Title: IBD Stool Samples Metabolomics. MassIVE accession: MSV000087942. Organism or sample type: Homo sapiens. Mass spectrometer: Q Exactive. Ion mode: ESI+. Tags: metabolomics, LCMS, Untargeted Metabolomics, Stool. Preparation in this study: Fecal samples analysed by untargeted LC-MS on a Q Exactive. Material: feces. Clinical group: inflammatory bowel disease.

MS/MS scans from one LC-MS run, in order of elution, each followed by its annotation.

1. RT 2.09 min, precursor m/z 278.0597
S (> 25 %)	94.0527 [C5H6N2+•], 95.0605 [C5H7N2+], 184.0068 [C7H6NO3S+ (loss of C5H6N2)], 212.0825 [C12H10N3O+ (loss of H2O2S)], 278.0596 [C12H12N3O3S+ (precursor)]
M (5–25 %)	65.0391 [C5H5+], 80.9480, 81.0702 [C6H9+], 86.0967, 91.8891, 93.0337 [C6H5O+], 95.0855, 120.0448 [C7H6NO+], 136.0396 [C7H6NO2+], 138.0554 [C7H8NO2+], 147.0922 [C9H11N2+], 148.0511 [C7H6N3O+], 149.0235 [C8H5O3+], 157.0068 [C5H5N2O2S+], 185.0103, 208.0282, 256.0400, 262.0712
W (≤ 5 %)	51.9413, 61.0356, 200.0220, 201.9250, 243.7623
Call: C12H12N3O3S+; most likely C12H11N3O3S as [M+H]+. No structure assigned. Class: Benzene and substituted derivatives. (p = 0.96).
Ranked candidates for C12H11N3O3S [M+H]+: 0.21 N-[4-(pyridin-2-ylsulfamoyl)phenyl]formamide, O=CNc1ccc(S(=O)(=O)Nc2ccccn2)cc1 (in silico); 0.79 none of these

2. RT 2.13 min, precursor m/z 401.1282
S (> 25 %)	152.0709 [C8H10NO2+], 156.0116 [C6H6NO2S+], 250.0647 [C11H12N3O2S+]
M (5–25 %)	95.0605 [C5H7N2+], 134.0605 [C8H8NO+], 184.0875 [C11H10N3+], 251.0685
W (≤ 5 %)	108.0446 [C6H6NO+], 153.0741, 307.0753
Call: C19H21N4O4S+; most likely C19H20N4O4S as [M+H]+. No structure assigned. (p = 0.95).
Ranked candidates for C19H20N4O4S [M+H]+: 0.22 Cc1ncc(CO)c(CNc2ccc(S(=O)(=O)Nc3ccccn3)cc2)c1O (in silico); 0.78 none of these

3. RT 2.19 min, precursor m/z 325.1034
S (> 25 %)	130.0503 [C5H8NO3+]
M (5–25 %)	84.0446 [C4H6NO+], 86.0966 [C5H12N+], 131.0536, 154.0501 [C7H8NO3+], 172.0605 [C7H10NO4+], 220.0603 [C11H10NO4+], 265.0820 [C12H13N2O5+ (loss of C2H4O2)]
W (≤ 5 %)	85.0287, 85.0479, 89.0599, 169.0759, 237.0867
Call: C14H17N2O7+; most likely C14H16N2O7 as [M+H]+. No structure assigned. Class: Carboxylic acids and derivatives. (p = 0.98).
Ranked candidates for C14H16N2O7 [M+H]+: 0.15 CC(=O)NC(CCC(=O)Nc1ccc(O)c(C(=O)O)c1)C(=O)O (in silico); 0.03 CC(=O)NC(CCC(=O)Nc1cc(O)cc(C(=O)O)c1)C(=O)O (in silico); 0.82 none of these

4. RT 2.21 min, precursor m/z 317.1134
S (> 25 %)	136.0761 [C8H10NO+]
M (5–25 %)	70.0655 [C4H8N+], 72.0811 [C4H10N+], 84.0807 [C5H10N+], 85.0284 [C4H5O2+], 86.0966, 91.8875, 103.1407, 105.0699 [C8H9+], 116.0710 [C5H10NO2+], 119.0494 [C8H7O+], 137.0794, 208.8840, 263.0654, 299.1039 [C16H15N2O4+ (loss of H2O)], 300.1064, 317.1147 [C16H17N2O5+ (precursor)]
Call: C16H17N2O5+; most likely C16H16N2O5 as [M+H]+. No structure assigned. Class: Carboxylic acids and derivatives. (p = 0.87).
Ranked candidates for C16H16N2O5 [M+H]+: 0.20 NC(Cc1ccc(O)cc1)C(=O)Nc1ccc(O)c(C(=O)O)c1 (in silico); 0.80 none of these

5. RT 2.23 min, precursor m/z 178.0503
S (> 25 %)	136.0398 [C7H6NO2+ (loss of C2H2O)], 154.0503
M (5–25 %)	73.0288 [C3H5O2+], 88.0217, 108.0447 [C6H6NO+ (loss of C3H2O2)], 115.9794, 121.0652, 126.0551, 131.9746, 133.0653, 133.1016, 137.0430, 137.0964, 149.9849, 155.9754, 159.9694, 160.0396 [C9H6NO2+ (loss of H2O)], 160.0760, 161.0598, 172.9528, 174.9852, 178.0503 [C9H8NO3+ (precursor)]
W (≤ 5 %)	69.0338 [C4H5O+], 123.0923, 136.0764, 151.1125, 151.8880, 156.9747
Call: The ion is C9H8NO3+. Class: Benzene and substituted derivatives. (p = 0.99).
Ranked candidates for C9H9NO4 [M+H-H2O]+: 0.23 N-Acetyl Mesalazine, CC(=O)Nc1ccc(O)c(C(=O)O)c1; 0.15 3-acetamido-2-hydroxybenzoic acid, CC(=O)Nc1cccc(C(=O)O)c1O; 0.62 none of these
